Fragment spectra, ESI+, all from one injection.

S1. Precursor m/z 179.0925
up to 8%	138.0862 147.0439
8 to 33%	95.0608 [C5H7N2+ (loss of C3H4N2O)] 179.0927 [C8H11N4O+ (precursor)]
over 33%	137.0822 [C6H9N4+ (loss of C2H2O)]
Ion formula C8H11N4O+; adduct and structure open. Elutes at 0.0 min.

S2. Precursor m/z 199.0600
8 to 33%	93.0703 [C7H9+ (loss of C2H2O5)] 99.0445 [C5H7O2+ (loss of C4H4O3)] 109.0651 [C7H9O+ (loss of C2H2O4)] 135.0805 139.0753 153.0912 155.0702 [C8H11O3+ (loss of CO2)] 163.0753 171.0855 181.0856 199.0635
over 33%	95.0496 [C6H7O+ (loss of C3H4O4)] 123.0442 [C7H7O2+ (loss of C2H4O3)] 140.0467 [C7H8O3+•]
Ion formula C9H11O5+; adduct and structure open. Elutes at 0.9 min.

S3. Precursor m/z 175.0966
8 to 33%	87.0446 [C4H7O2+ (loss of C4H8O2)] 99.0444 [C5H7O2+ (loss of C3H8O2)] 100.1135 111.0807 [C7H11O+ (loss of CH2O2 + H2O)] 123.9645 128.9508 146.9612 157.0860 [C8H13O3+ (loss of H2O)] 159.0786
over 33%	97.0652 [C6H9O+ (loss of C2H6O3)] 115.0756 [C6H11O2+ (loss of C2H4O2)] 121.9663 139.0753 [C8H11O2+ (loss of 2 H2O)] 141.0909
Ion C8H15O4+, likely [M+H]+ of C8H14O4; structure open. Elutes at 0.6 min.

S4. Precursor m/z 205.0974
up to 8%	132.0808 [C9H10N+ (loss of C2H3NO2)] 147.0636 159.0916 [C10H11N2+ (loss of CH2O2)]
8 to 33%	118.0653 [C8H8N+ (loss of C3H5NO2)] 144.0808 [C10H10N+ (loss of CH3NO2)] 189.0740
over 33%	146.0600 [C9H8NO+ (loss of C2H5NO)] 188.0705 [C11H10NO2+ (loss of NH3)]
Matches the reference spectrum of Tryptophan. Formula C11H12N2O2, ion [M+H]+, structure NC(Cc1c[nH]c2ccccc12)C(=O)O. Ambiguous: O=C(O)CNCc1c[nH]c2ccccc12 fits too. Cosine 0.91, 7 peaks. Elutes at 1.1 min.

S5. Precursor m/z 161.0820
up to 8%	107.0607 [C6H7N2+ (loss of C2H2N2)] 108.0561 [C5H6N3+ (loss of C3H3N)]
8 to 33%	79.0296 [C4H3N2+ (loss of C4H6N2)] 92.0499 [C6H6N+ (loss of C2H3N3)] 95.0608 [C5H7N2+ (loss of C3H2N2)] 96.0448 105.0339 111.0556 119.0605 [C7H7N2+ (loss of CH2N2)] 121.0643 [C6H7N3+•] 134.0712 [C7H8N3+ (loss of HCN)]
over 33%	93.0452 [C5H5N2+ (loss of C3H4N2)] 120.0558 [C6H6N3+ (loss of C2H3N)] 161.0821 [C8H9N4+ (precursor)]
Ion formula C8H9N4+; adduct and structure open. Elutes at 0.1 min.

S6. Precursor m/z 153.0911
8 to 33%	81.0704 [C6H9+ (loss of C3H4O2)] 93.0703 [C7H9+ (loss of C2H4O2)] 97.0652 [C6H9O+ (loss of C3H4O)] 109.0651 [C7H9O+ (loss of C2H4O)] 109.9589 111.0443 [C6H7O2+ (loss of C3H6)] 125.0599 [C7H9O2+ (loss of C2H4)] 131.9742 137.0233 153.0909
over 33%	88.0220 95.0496 [C6H7O+ (loss of C3H6O)] 111.0807 [C7H11O+ (loss of C2H2O)] 113.9639
Ion formula C9H13O2+; adduct and structure open. Elutes at 0.7 min.

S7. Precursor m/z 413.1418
up to 8%	94.0596 125.0974 143.1080 181.0518 185.0433 189.0547 [C11H9O3+] 217.0770 246.1275 250.0814 [C11H15NaO5+•] 252.0954 282.1483 396.1923
8 to 33%	251.0885 [C11H16NaO5+ (loss of C6H10O5)]
over 33%	413.1409 [C17H26NaO10+ (precursor)]
Ion C17H26NaO10+, likely [M+Na]+ of C17H26O10; structure open. Elutes at 0.9 min.
Chance of each structure for C17H26O10 [M+Na]+: COc1cc(CC(O)CO)cc(OC)c1OC1OC(CO)C(O)C(O)C1O (0.48); something else (0.52)

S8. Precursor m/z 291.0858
up to 8%	95.0505 124.0490 161.0618 179.0722 291.0865 [C15H15O6+ (precursor)]
8 to 33%	140.0441 147.0440 [C9H7O2+ (loss of C6H8O4)] 165.0545 [C9H9O3+ (loss of C6H6O3)] 207.0654 [C11H11O4+ (loss of C4H4O2)]
over 33%	123.0442 [C7H7O2+ (loss of C8H8O4)] 139.0389 [C7H7O3+ (loss of C8H8O3)]
[M+H]+ of epicatechin (C15H14O6); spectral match. Oc1cc(O)c2c(c1)OC(c1ccc(O)c(O)c1)C(O)C2 Alternative with the same formula: 3`,4,4`,5,7-Pentahydroxyflavan (Oc1cc(O)c2c(c1)OC(c1ccc(O)c(O)c1)CC2O). Elutes at 1.0 min.

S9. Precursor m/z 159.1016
8 to 33%	81.0704 [C6H9+ (loss of C2H6O3)] 90.9481 95.0859 [C7H11+ (loss of CH2O2 + H2O)] 113.0599 [C6H9O2+ (loss of C2H6O)] 123.0806 128.9508 131.9743 135.9452 141.0546 146.9612 153.9558
over 33%	97.0652 [C6H9O+ (loss of C2H6O2)] 113.9639 141.0909 [C8H13O2+ (loss of H2O)]
Ion C8H15O3+, likely [M+H]+ of C8H14O3; structure open. Elutes at 0.8 min.

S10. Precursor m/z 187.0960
8 to 33%	88.0220 95.0859 [C7H11+ (loss of C2H4O4)] 97.0653 [C6H9O+ (loss of C3H6O3)] 138.0547 151.0754 [C9H11O2+ (loss of 2 H2O)] 163.9401 187.0944
over 33%	81.0704 [C6H9+ (loss of C3H6O4)] 99.0808 [C6H11O+ (loss of C3H4O3)] 109.0651 [C7H9O+ (loss of C2H6O3)] 123.0806 127.0754 [C7H11O2+ (loss of C2H4O2)] 141.0909 [C8H13O2+ (loss of CH2O2)] 169.0859 [C9H13O3+ (loss of H2O)]
Ion C9H15O4+, likely [M+H]+ of C9H14O4; structure open. Elutes at 0.8 min.

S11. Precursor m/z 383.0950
up to 8%	125.0979 183.1004 225.0169 252.0751
8 to 33%	185.0419 [C6H10NaO5+ (loss of C9H10O5)] 205.0287 207.0263 [C8H8NaO5+ (loss of C7H12O5)] 221.0419 [C9H10NaO5+ (loss of C6H10O5)] 224.0432
over 33%	223.0390 225.0370 [C8H10NaO6+ (loss of C7H10O4)] 383.0942 [C15H20NaO10+ (precursor)]
Ion C15H20NaO10+, likely [M+Na]+ of C15H20O10; structure open. Elutes at 1.0 min.

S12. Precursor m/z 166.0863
up to 8%	149.0232
8 to 33%	121.0842
over 33%	120.0809 [C8H10N+ (loss of CH2O2)]
Ion formula C9H12NO2+; adduct and structure open. Elutes at 0.6 min.

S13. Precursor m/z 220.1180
8 to 33%	86.0970 [C5H12N+ (loss of C4H6O5)] 121.0650 [C8H9O+ (loss of CH9NO4)] 121.9663 132.1020 [C6H14NO2+ (loss of C3H4O3)] 139.0757 [C8H11O2+ (loss of CH7NO3)] 143.0705 [C7H11O3+ (loss of C2H7NO2)] 149.0600 [C9H9O2+ (loss of H9NO3)] 191.0588 202.1099 220.1194 [C9H18NO5+ (precursor)]
over 33%	90.0554 [C3H8NO2+ (loss of C6H10O3)] 125.0597 [C7H9O2+ (loss of C2H9NO3)] 167.0702 [C9H11O3+ (loss of 2 H2O + NH3)] 185.0808 [C9H13O4+ (loss of H2O + NH3)]
Ion C9H18NO5+, likely [M+H]+ of C9H17NO5; structure open. Elutes at 0.7 min.

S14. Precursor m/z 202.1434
8 to 33%	81.0704 [C6H9+ (loss of C4H11NO3)] 97.0652 [C6H9O+ (loss of C4H11NO2)] 125.0598 [C7H9O2+ (loss of C3H11NO)] 167.0702 184.0968 185.0809 202.1436 [C10H20NO3+ (precursor)]
over 33%	86.0605 [C4H8NO+ (loss of C6H12O2)] 87.0446 [C4H7O2+ (loss of C6H13NO)] 99.0444 [C5H7O2+ (loss of C5H13NO)] 109.0651 [C7H9O+ (loss of C3H11NO2)] 141.0909 [C8H13O2+ (loss of C2H7NO)] 169.0858 184.1330 [C10H18NO2+ (loss of H2O)]
Ion C10H20NO3+, likely [M+H]+ of C10H19NO3; structure open. Elutes at 0.9 min.

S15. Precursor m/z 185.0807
up to 8%	81.0712 97.1022 [C7H13+ (loss of C2O4)] 107.0869 110.0376 126.0644 155.0353 157.0510
8 to 33%	83.0861 [C6H11+ (loss of C3H2O4)] 88.0230 154.0621 [C8H10O3+•]
over 33%	125.0598 [C7H9O2+ (loss of C2H4O2)] 153.0545 [C8H9O3+ (loss of CH4O)] 170.0572 [C8H10O4+•] 185.0808 [C9H13O4+ (precursor)]
Ion C9H13O4+, likely [M+H]+ of C9H12O4; structure open. Elutes at 0.0 min.

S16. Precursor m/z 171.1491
up to 8%	97.1026 107.0870
8 to 33%	83.0861 [C6H11+ (loss of C3H8N2O)] 111.0454 139.0407
over 33%	89.0714 [C3H9N2O+ (loss of C6H10)] 171.1491 [C9H19N2O+ (precursor)]
Ion C9H19N2O+, likely [M+H]+ of C9H18N2O; structure open. Elutes at 0.4 min.
Chance of each structure for C9H18N2O [M+H]+: 3-Cyclohexyl-1,1-dimethylurea, CN(C)C(=O)NC1CCCCC1 (0.25); 1-Cyclohexyl-3-ethylurea, CCNC(=O)NC1CCCCC1 (0.05); something else (0.70)

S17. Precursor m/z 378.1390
up to 8%	95.0496 [C6H7O+] 97.0298 141.0503 145.0495 [C6H9O4+] 156.0757 180.0891
8 to 33%	85.0290 [C4H5O2+] 123.0442 [C7H7O2+] 181.0497 [C9H9O4+ (loss of C6H15NO6)] 200.0635
over 33%	140.0467 [C7H8O3+•] 155.0701 [C8H11O3+] 199.0600 [C9H11O5+ (loss of C6H13NO5)]
Glucosyringic acid, COc1cc(C(=O)O)cc(OC)c1OC1OC(CO)C(O)C(O)C1O or a close isomer (C15H20O10, [M+NH4]+). Elutes at 1.0 min.
Chance of each structure for C15H20O10 [M+NH4]+: Glucosyringic acid, COc1cc(C(=O)O)cc(OC)c1OC1OC(CO)C(O)C(O)C1O (0.40); Benzoic acid + 1O, 2MeO, O-Hex, COc1cc(C(=O)OC2OC(CO)C(O)C(O)C2O)cc(OC)c1O (0.12); something else (0.48)

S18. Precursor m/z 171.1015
8 to 33%	89.0714 127.0762 [C7H11O2+ (loss of C2H4O)]
over 33%	81.0704 [C6H9+ (loss of C3H6O3)] 83.0497 [C5H7O+ (loss of C4H8O2)] 95.0495 [C6H7O+ (loss of C3H8O2)] 97.0652 [C6H9O+ (loss of C3H6O2)] 109.0651 [C7H9O+ (loss of C2H6O2)] 111.0443 [C6H7O2+ (loss of C3H8O)] 111.0807 [C7H11O+ (loss of C2H4O2)] 125.0598 [C7H9O2+ (loss of C2H6O)] 139.0390 148.9771 149.9404 153.0909
Ion formula C9H15O3+; adduct and structure open. Elutes at 0.6 min.

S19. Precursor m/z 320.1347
up to 8%	86.0970 97.0298 127.0407 145.0515 173.1279 178.9787 215.0918 [C10H15O5+ (loss of C3H7NO3)]
8 to 33%	85.0290 [C4H5O2+] 125.0236 [C6H5O3+ (loss of C7H17NO5)] 142.0581 157.0497 [C7H9O4+ (loss of C6H13NO4)] 196.9901
over 33%	109.0287 [C6H5O2+] 141.0546 [C7H9O3+ (loss of C6H13NO5)]
Ion C13H22NO8+, likely [M+NH4]+ of C13H18O8; structure open. Elutes at 0.6 min.
Chance of each structure for C13H18O8 [M+NH4]+: Methoxybenzenediol + O-Hex, COc1cc(O)ccc1OC1OC(CO)C(O)C(O)C1O (0.26); COc1cc(O)cc(OC2OC(CO)C(O)C(O)C2O)c1 (0.13); Tachioside, COc1cc(OC2OC(CO)C(O)C(O)C2O)ccc1O (0.12); COc1ccc(O)c(OC2OC(CO)C(O)C(O)C2O)c1 (0.07); COc1c(O)cccc1OC1OC(CO)C(O)C(O)C1O (0.06); something else (0.36)

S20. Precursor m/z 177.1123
up to 8%	81.0704 [C6H9+ (loss of C2H8O4)] 95.0860 [C7H11+ (loss of CH6O4)]
8 to 33%	98.0684 119.0493 123.0805 142.0943
over 33%	97.0652 [C6H9O+ (loss of C2H8O3)] 141.0909 [C8H13O2+ (loss of 2 H2O)]
Ion C8H17O4+, likely [M+H]+ of C8H16O4; structure open. Elutes at 0.7 min.
Chance of each structure for C8H16O4 [M+H]+: CC(O)C1(O)CCC(O)OC1C (in silico) (0.18); 2,3-Dihydropyrenophorolic acid, CC(O)CCC(O)CCC(=O)O (0.04); something else (0.78)

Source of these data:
Listed for the study as a whole: Homo sapiens, environmental samples
MS platform: Orbitrap (Q-Exactive)
Preparation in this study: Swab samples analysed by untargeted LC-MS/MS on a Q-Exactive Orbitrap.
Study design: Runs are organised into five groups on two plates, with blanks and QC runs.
Material: swab
